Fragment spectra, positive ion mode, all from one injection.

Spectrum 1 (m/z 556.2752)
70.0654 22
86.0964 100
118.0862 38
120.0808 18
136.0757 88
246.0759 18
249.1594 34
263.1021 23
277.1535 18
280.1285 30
C28H38N5O7+; most likely C28H37N5O7 as [M+H]+. No structure assigned. Class: Polypeptides. Confidence 0.98. tR 3.0 min.
Peak assignments: m/z 280.1285 C13H18N3O4+; m/z 263.1021 C13H15N2O4+; m/z 249.1594 C14H21N2O2+; m/z 246.0759 C13H12NO4+; m/z 136.0757 C8H10NO+; m/z 120.0808 C8H10N+; m/z 118.0862 C5H12NO2+; m/z 86.0964 C5H12N+; m/z 70.0654 C4H8N+
Possible structures for C28H37N5O7 [M+H]+ (probability): CCC(C)C(N)C(=O)NC(Cc1ccc(O)cc1)C(=O)NC(CC(N)=O)C(=O)NC(Cc1ccccc1)C(=O)O (in silico) 12%; not listed 88%

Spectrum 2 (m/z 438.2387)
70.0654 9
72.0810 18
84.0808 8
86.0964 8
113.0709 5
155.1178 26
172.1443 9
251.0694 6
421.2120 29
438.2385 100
C25H31N3O4, [M+H]+: Lunarine or an isomer (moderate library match). C1CC23C=CC(=O)NCCCCNCCCNC(=O)C=Cc4ccc(c2c4)OC3CC1=O. Belongs to Organoheterocyclic compounds / Coumarans. tR 2.8 min.
Peak assignments: m/z 438.2385 C25H32N3O4+ precursor; m/z 421.2120 C25H29N2O4+; m/z 251.0694 C16H11O3+; m/z 172.1443 C8H18N3O+; m/z 155.1178 C8H15N2O+; m/z 113.0709 C5H9N2O+; m/z 84.0808 C5H10N+; m/z 72.0810 C4H10N+; m/z 70.0654 C4H8N+

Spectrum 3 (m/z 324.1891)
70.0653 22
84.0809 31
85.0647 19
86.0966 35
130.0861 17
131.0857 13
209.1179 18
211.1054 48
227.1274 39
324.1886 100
C14H27N3NaO4+; most likely C14H27N3O4 as [M+Na]+. No structure assigned. Another ion of the same compound would help confirm this. Confidence 0.92. tR 2.1 min.
Peak assignments: m/z 324.1886 C14H27N3NaO4+ precursor; m/z 227.1274 C12H19O4+; m/z 211.1054 C8H16N2NaO3+; m/z 209.1179 C12H17O3+; m/z 131.0857 C10H11+; m/z 130.0861 C6H12NO2+; m/z 86.0966 C5H12N+; m/z 85.0647 C5H9O+; m/z 84.0809 C5H10N+; m/z 70.0653 C4H8N+

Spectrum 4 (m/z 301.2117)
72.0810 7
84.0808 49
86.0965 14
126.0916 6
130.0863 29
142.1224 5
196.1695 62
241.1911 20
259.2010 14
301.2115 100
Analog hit: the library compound | CCC=CCCCNCCCCC(NC(C)=O)C(=O)O | [M+H]+ | delta +15.9949 | +O. That gives C15H28N2O4 ([M+H]+). The scaffold is a hypothesis. tR 2.4 min.
Peak assignments: m/z 301.2115 C15H29N2O4+ precursor; m/z 259.2010 C13H27N2O3+; m/z 241.1911 C13H25N2O2+; m/z 196.1695 C12H22NO+; m/z 130.0863 C6H12NO2+; m/z 126.0916 C7H12NO+; m/z 86.0965 C5H12N+; m/z 84.0808 C5H10N+

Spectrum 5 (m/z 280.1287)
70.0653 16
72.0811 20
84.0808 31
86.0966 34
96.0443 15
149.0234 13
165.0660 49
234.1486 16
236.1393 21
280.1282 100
Best formula C13H17N3O4 as [M+H]+; not identified further. tR 2.2 min.
Peak assignments: m/z 280.1282 C13H18N3O4+ precursor; m/z 236.1393 C12H18N3O2+; m/z 165.0660 C8H9N2O2+; m/z 149.0234 C8H5O3+; m/z 96.0443 C5H6NO+; m/z 86.0966 C5H12N+; m/z 84.0808 C5H10N+; m/z 72.0811 C4H10N+; m/z 70.0653 C4H8N+

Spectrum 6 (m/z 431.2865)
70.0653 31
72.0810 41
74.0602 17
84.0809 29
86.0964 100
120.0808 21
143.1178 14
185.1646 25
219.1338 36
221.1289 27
C20H39N4O6+; most likely C20H38N4O6 as [M+H]+. No structure assigned. Class: Polypeptides. Confidence 0.97. tR 2.5 min.
Peak assignments: m/z 221.1289 C12H17N2O2+; m/z 219.1338 C9H19N2O4+; m/z 185.1646 C10H21N2O+; m/z 143.1178 C7H15N2O+; m/z 120.0808 C8H10N+; m/z 86.0964 C5H12N+; m/z 84.0809 C5H10N+; m/z 74.0602 C3H8NO+; m/z 72.0810 C4H10N+; m/z 70.0653 C4H8N+

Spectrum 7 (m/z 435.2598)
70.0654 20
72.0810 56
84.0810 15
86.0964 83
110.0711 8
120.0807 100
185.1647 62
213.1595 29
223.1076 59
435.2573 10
C22H35N4O5+; most likely C22H34N4O5 as [M+H]+. No structure assigned. Class: Polypeptides. Confidence 0.99. tR 3.0 min.
Peak assignments: m/z 435.2573 C22H35N4O5+ precursor; m/z 223.1076 C11H15N2O3+; m/z 213.1595 C11H21N2O2+; m/z 185.1647 C10H21N2O+; m/z 120.0807 C8H10N+; m/z 110.0711 C5H8N3+; m/z 86.0964 C5H12N+; m/z 84.0810 C5H10N+; m/z 72.0810 C4H10N+; m/z 70.0654 C4H8N+
Possible structures for C22H34N4O5 [M+H]+ (probability): CC(C)CC(NC(=O)C(N)C(C)C)C(=O)NC(Cc1ccccc1)C(=O)NCC(=O)O (in silico) 12%; CCC(C)C(NC(=O)C(N)C(C)C)C(=O)NC(Cc1ccccc1)C(=O)NCC(=O)O (in silico) 3%; not listed 85%

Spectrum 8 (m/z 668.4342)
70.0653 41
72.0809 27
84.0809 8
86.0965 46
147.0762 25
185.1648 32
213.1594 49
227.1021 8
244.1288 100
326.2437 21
The ion is C32H58N7O8+. Confidence 0.93. tR 3.0 min.
Peak assignments: m/z 326.2437 C17H32N3O3+; m/z 244.1288 C10H18N3O4+; m/z 227.1021 C10H15N2O4+; m/z 213.1594 C11H21N2O2+; m/z 185.1648 C10H21N2O+; m/z 147.0762 C5H11N2O3+; m/z 86.0965 C5H12N+; m/z 84.0809 C5H10N+; m/z 72.0809 C4H10N+; m/z 70.0653 C4H8N+

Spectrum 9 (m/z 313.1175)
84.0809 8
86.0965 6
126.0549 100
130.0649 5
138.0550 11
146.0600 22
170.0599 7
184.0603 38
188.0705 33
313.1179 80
The ion is C17H17N2O4+. Confidence 1.00. tR 2.7 min.
Peak assignments: m/z 313.1179 C17H17N2O4+ precursor; m/z 188.0705 C11H10NO2+; m/z 184.0603 C8H10NO4+; m/z 170.0599 C11H8NO+; m/z 146.0600 C9H8NO+; m/z 138.0550 C7H8NO2+; m/z 130.0649 C9H8N+; m/z 126.0549 C6H8NO2+; m/z 84.0809 C5H10N+

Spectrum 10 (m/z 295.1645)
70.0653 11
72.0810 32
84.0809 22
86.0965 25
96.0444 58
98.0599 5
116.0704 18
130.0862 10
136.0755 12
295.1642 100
The ion is C15H23N2O4+. Class: Carboxylic acids and derivatives. Confidence 0.93. tR 2.0 min.
Peak assignments: m/z 295.1642 C15H23N2O4+ precursor; m/z 136.0755 C8H10NO+; m/z 130.0862 C6H12NO2+; m/z 116.0704 C5H10NO2+; m/z 98.0599 C5H8NO+; m/z 96.0444 C5H6NO+; m/z 86.0965 C5H12N+; m/z 84.0809 C5H10N+; m/z 72.0810 C4H10N+; m/z 70.0653 C4H8N+

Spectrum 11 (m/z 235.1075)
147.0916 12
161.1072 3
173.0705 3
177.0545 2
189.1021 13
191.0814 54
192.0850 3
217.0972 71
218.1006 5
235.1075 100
The ion is C12H15N2O3+. Confidence 1.00. tR 2.9 min.
Peak assignments: m/z 235.1075 C12H15N2O3+ precursor; m/z 217.0972 C12H13N2O2+; m/z 191.0814 C10H11N2O2+; m/z 189.1021 C11H13N2O+; m/z 161.1072 C10H13N2+; m/z 147.0916 C9H11N2+

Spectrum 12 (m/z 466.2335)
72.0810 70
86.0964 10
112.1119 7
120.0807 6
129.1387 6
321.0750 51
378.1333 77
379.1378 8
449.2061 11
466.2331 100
Best formula C26H31N3O5 as [M+H]+; not identified further. tR 2.6 min.
Peak assignments: m/z 466.2331 C26H32N3O5+ precursor; m/z 449.2061 C26H29N2O5+; m/z 378.1333 C22H20NO5+; m/z 321.0750 C19H13O5+; m/z 129.1387 C7H17N2+; m/z 120.0807 C8H10N+; m/z 112.1119 C7H14N+; m/z 86.0964 C5H12N+; m/z 72.0810 C4H10N+

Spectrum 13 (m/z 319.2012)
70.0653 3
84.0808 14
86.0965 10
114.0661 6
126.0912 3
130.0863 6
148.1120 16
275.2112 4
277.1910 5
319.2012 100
Best formula C18H26N2O3 as [M+H]+; not identified further. tR 2.3 min.
Peak assignments: m/z 319.2012 C18H27N2O3+ precursor; m/z 277.1910 C16H25N2O2+; m/z 275.2112 C17H27N2O+; m/z 148.1120 C10H14N+; m/z 130.0863 C6H12NO2+; m/z 126.0912 C7H12NO+; m/z 86.0965 C5H12N+; m/z 84.0808 C5H10N+; m/z 70.0653 C4H8N+

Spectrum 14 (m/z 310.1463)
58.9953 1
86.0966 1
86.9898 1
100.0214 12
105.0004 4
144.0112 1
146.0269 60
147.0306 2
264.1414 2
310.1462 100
Ion C16H24NO3S+; neutral C16H23NO3S, RDBE 6; structure open. tR 2.0 min.
Peak assignments: m/z 310.1462 C16H24NO3S+ precursor; m/z 146.0269 C5H8NO2S+; m/z 105.0004 C3H5O2S+; m/z 100.0214 C4H6NS+

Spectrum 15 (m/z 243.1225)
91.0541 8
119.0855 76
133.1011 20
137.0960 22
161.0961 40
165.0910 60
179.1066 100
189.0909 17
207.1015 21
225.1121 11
C12H19O5+; most likely C12H18O5 as [M+H]+. No structure assigned. Confidence 0.89. tR 2.7 min.
Peak assignments: m/z 225.1121 C12H17O4+; m/z 207.1015 C12H15O3+; m/z 189.0909 C12H13O2+; m/z 179.1066 C11H15O2+; m/z 165.0910 C10H13O2+; m/z 161.0961 C11H13O+; m/z 137.0960 C9H13O+; m/z 133.1011 C10H13+; m/z 119.0855 C9H11+; m/z 91.0541 C7H7+

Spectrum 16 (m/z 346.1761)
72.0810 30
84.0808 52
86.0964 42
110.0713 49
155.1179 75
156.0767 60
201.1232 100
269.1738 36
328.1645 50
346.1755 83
Tentative composition C18H24N3O4+. Confidence 0.70. tR 2.3 min.
Peak assignments: m/z 346.1755 C18H24N3O4+ precursor; m/z 328.1645 C18H22N3O3+; m/z 201.1232 C9H17N2O3+; m/z 156.0767 C6H10N3O2+; m/z 155.1179 C8H15N2O+; m/z 110.0713 C5H8N3+; m/z 86.0964 C5H12N+; m/z 84.0808 C5H10N+; m/z 72.0810 C4H10N+
Possible structures for C18H23N3O4 [M+H]+ (probability): CC(=O)NC(CCCCNCC(=O)c1c[nH]c2ccccc12)C(=O)O (in silico) 16%; not listed 84%

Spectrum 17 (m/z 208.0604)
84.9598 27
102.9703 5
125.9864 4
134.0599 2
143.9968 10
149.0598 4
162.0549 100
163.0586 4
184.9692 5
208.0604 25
C10H10NO4+; most likely C10H9NO4 as [M+H]+. No structure assigned. Confidence 0.90. tR 2.1 min.
Peak assignments: m/z 208.0604 C10H10NO4+ precursor; m/z 162.0549 C9H8NO2+

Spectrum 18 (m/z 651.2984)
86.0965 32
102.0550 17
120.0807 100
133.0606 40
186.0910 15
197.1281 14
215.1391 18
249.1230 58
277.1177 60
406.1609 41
C29H43N6O11+; most likely C29H42N6O11 as [M+H]+. No structure assigned. Class: Carboxylic acids and derivatives. Confidence 0.99. tR 2.4 min.
Peak assignments: m/z 406.1609 C19H24N3O7+; m/z 277.1177 C14H17N2O4+; m/z 249.1230 C13H17N2O3+; m/z 215.1391 C10H19N2O3+; m/z 197.1281 C10H17N2O2+; m/z 186.0910 C12H12NO+; m/z 133.0606 C4H9N2O3+; m/z 120.0807 C8H10N+; m/z 102.0550 C4H8NO2+; m/z 86.0965 C5H12N+

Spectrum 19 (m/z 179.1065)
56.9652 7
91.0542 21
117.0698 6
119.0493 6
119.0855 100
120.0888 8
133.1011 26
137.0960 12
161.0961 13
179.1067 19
The ion is C11H15O2+. Confidence 1.00. Possibly an in-source product of scan 15. tR 2.7 min.
Peak assignments: m/z 179.1067 C11H15O2+ precursor; m/z 161.0961 C11H13O+; m/z 137.0960 C9H13O+; m/z 133.1011 C10H13+; m/z 119.0855 C9H11+; m/z 119.0493 C8H7O+; m/z 117.0698 C9H9+; m/z 91.0542 C7H7+

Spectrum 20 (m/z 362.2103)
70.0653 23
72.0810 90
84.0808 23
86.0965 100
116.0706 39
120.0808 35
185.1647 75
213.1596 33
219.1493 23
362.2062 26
C16H32N3O4S+; most likely C16H31N3O4S as [M+H]+. No structure assigned. Class: Polypeptides. Confidence 0.95. tR 2.4 min.
Peak assignments: m/z 219.1493 C13H19N2O+; m/z 213.1596 C11H21N2O2+; m/z 185.1647 C10H21N2O+; m/z 120.0808 C8H10N+; m/z 116.0706 C5H10NO2+; m/z 86.0965 C5H12N+; m/z 84.0808 C5H10N+; m/z 72.0810 C4H10N+; m/z 70.0653 C4H8N+
Possible structures for C16H31N3O4S [M+H]+ (probability): Ile-Val-Met, CCC(C)C(N)C(=O)NC(C(=O)NC(CCSC)C(=O)O)C(C)C 19%; Leu-Val-Met, CSCCC(NC(=O)C(NC(=O)C(N)CC(C)C)C(C)C)C(=O)O 5%; Val-Ile-Met, CCC(C)C(NC(=O)C(N)C(C)C)C(=O)NC(CCSC)C(=O)O 4%; not listed 72%

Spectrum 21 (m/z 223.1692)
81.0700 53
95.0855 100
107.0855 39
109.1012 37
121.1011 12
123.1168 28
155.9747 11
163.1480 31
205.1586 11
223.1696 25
The ion is C14H23O2+. Confidence 1.00. tR 2.6 min.
Peak assignments: m/z 223.1696 C14H23O2+ precursor; m/z 205.1586 C14H21O+; m/z 163.1480 C12H19+; m/z 123.1168 C9H15+; m/z 121.1011 C9H13+; m/z 109.1012 C8H13+; m/z 107.0855 C8H11+; m/z 95.0855 C7H11+; m/z 81.0700 C6H9+

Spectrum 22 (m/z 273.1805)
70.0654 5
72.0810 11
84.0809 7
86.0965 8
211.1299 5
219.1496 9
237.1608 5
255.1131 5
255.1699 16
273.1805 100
Tentative composition C13H25N2O4+. Confidence 0.77. tR 2.4 min.
Peak assignments: m/z 273.1805 C13H25N2O4+ precursor; m/z 255.1699 C13H23N2O3+; m/z 237.1608 C13H21N2O2+; m/z 219.1496 C13H19N2O+; m/z 86.0965 C5H12N+; m/z 84.0809 C5H10N+; m/z 72.0810 C4H10N+; m/z 70.0654 C4H8N+

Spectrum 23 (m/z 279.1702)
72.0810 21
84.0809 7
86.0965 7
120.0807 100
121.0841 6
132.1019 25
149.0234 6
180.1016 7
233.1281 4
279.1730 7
C15H23N2O3+; most likely C15H22N2O3 as [M+H]+. No structure assigned. Class: Carboxylic acids and derivatives. Confidence 0.85. tR 3.0 min.
Peak assignments: m/z 279.1730 C15H23N2O3+ precursor; m/z 180.1016 C10H14NO2+; m/z 149.0234 C8H5O3+; m/z 132.1019 C6H14NO2+; m/z 120.0807 C8H10N+; m/z 86.0965 C5H12N+; m/z 84.0809 C5H10N+; m/z 72.0810 C4H10N+

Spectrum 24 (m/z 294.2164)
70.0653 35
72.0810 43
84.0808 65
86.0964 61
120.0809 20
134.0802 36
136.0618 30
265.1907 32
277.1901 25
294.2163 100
Level 4: C16H28N3O2+. tR 2.2 min.
Peak assignments: m/z 294.2163 C16H28N3O2+ precursor; m/z 277.1901 C16H25N2O2+; m/z 265.1907 C15H25N2O2+; m/z 120.0809 C8H10N+; m/z 86.0964 C5H12N+; m/z 84.0808 C5H10N+; m/z 72.0810 C4H10N+; m/z 70.0653 C4H8N+

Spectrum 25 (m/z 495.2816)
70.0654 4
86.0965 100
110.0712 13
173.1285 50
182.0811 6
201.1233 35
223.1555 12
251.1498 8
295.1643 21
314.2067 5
C24H39N4O7+; most likely C24H38N4O7 as [M+H]+. No structure assigned. Class: Polypeptides. Confidence 0.99. tR 2.8 min.
Peak assignments: m/z 314.2067 C15H28N3O4+; m/z 295.1643 C15H23N2O4+; m/z 223.1555 C11H19N4O+; m/z 201.1233 C9H17N2O3+; m/z 182.0811 C9H12NO3+; m/z 173.1285 C8H17N2O2+; m/z 110.0712 C5H8N3+; m/z 86.0965 C5H12N+; m/z 70.0654 C4H8N+
Possible structures for C24H38N4O7 [M+H]+ (probability): CCC(C)C(NC(=O)C(N)CO)C(=O)NC(C(=O)NC(Cc1ccc(O)cc1)C(=O)O)C(C)CC (in silico) 6%; CCC(C)C(NC(=O)C(N)CO)C(=O)NC(CC(C)C)C(=O)NC(Cc1ccc(O)cc1)C(=O)O (in silico) 4%; not listed 90%

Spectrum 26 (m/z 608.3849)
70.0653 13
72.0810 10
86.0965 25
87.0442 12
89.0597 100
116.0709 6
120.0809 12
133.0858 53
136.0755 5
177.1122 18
The ion is C26H58NO14+. Class: Organooxygen compounds. Confidence 1.00. tR 3.1 min.
Peak assignments: m/z 177.1122 C8H17O4+; m/z 133.0858 C6H13O3+; m/z 89.0597 C4H9O2+; m/z 87.0442 C4H7O2+

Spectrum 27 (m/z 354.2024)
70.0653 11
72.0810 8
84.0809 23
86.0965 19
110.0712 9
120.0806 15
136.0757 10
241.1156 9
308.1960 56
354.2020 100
Formula C17H27N3O5 ([M+H]+), rings plus double bonds: 6. No structure assigned. tR 2.3 min.
Peak assignments: m/z 354.2020 C17H28N3O5+ precursor; m/z 308.1960 C16H26N3O3+; m/z 136.0757 C8H10NO+; m/z 120.0806 C8H10N+; m/z 110.0712 C5H8N3+; m/z 86.0965 C5H12N+; m/z 84.0809 C5H10N+; m/z 72.0810 C4H10N+; m/z 70.0653 C4H8N+

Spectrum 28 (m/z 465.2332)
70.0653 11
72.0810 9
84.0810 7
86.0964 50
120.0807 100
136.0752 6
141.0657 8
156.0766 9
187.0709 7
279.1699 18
C22H33N4O7+; most likely C22H32N4O7 as [M+H]+. No structure assigned. Class: Polypeptides. Confidence 0.99. tR 3.1 min.
Peak assignments: m/z 279.1699 C15H23N2O3+; m/z 187.0709 C7H11N2O4+; m/z 156.0766 C6H10N3O2+; m/z 141.0657 C6H9N2O2+; m/z 136.0752 C8H10NO+; m/z 120.0807 C8H10N+; m/z 86.0964 C5H12N+; m/z 84.0810 C5H10N+; m/z 72.0810 C4H10N+; m/z 70.0653 C4H8N+

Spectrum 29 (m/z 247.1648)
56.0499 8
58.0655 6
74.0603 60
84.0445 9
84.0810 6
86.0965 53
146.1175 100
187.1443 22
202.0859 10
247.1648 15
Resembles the [M+H]+ spectrum of Thr-Ile (CCC(C)C(NC(=O)C(N)C(C)O)C(=O)O, m/z 233.1496); the precursor differs by +CH2. Formula C11H22N2O4, [M+H]+. Likely change: one more CH2 (methylated form or homolog). The scaffold is a hypothesis. tR 2.1 min.
Peak assignments: m/z 247.1648 C11H23N2O4+ precursor; m/z 187.1443 C9H19N2O2+; m/z 146.1175 C7H16NO2+; m/z 86.0965 C5H12N+; m/z 84.0810 C5H10N+; m/z 84.0445 C4H6NO+; m/z 74.0603 C3H8NO+; m/z 58.0655 C3H8N+; m/z 56.0499 C3H6N+

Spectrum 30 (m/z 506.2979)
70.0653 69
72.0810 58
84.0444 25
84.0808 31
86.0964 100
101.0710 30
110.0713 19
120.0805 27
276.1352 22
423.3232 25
C25H40N5O6+; most likely C25H39N5O6 as [M+H]+. No structure assigned. Class: Polypeptides. Confidence 0.91. tR 3.0 min.
Peak assignments: m/z 120.0805 C8H10N+; m/z 110.0713 C5H8N3+; m/z 101.0710 C4H9N2O+; m/z 86.0964 C5H12N+; m/z 84.0808 C5H10N+; m/z 84.0444 C4H6NO+; m/z 72.0810 C4H10N+; m/z 70.0653 C4H8N+
Possible structures for C25H39N5O6 [M+H]+ (probability): CCC(C)C(N)C(=O)NC(C(=O)NC(CCC(N)=O)C(=O)NC(Cc1ccccc1)C(=O)O)C(C)C (in silico) 15%; not listed 85%

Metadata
Sample origin: Mus musculus
Mass spectrometer: Q Exactive
Preparation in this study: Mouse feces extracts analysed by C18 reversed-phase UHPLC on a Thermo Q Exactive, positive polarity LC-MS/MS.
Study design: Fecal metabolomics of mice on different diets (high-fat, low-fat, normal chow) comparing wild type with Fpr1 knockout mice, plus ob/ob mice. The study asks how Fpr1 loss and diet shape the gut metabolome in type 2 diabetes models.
Genotype: wild type
Medium: normal chow diet
Material: feces
Title: SEED - Fpr1
Keywords: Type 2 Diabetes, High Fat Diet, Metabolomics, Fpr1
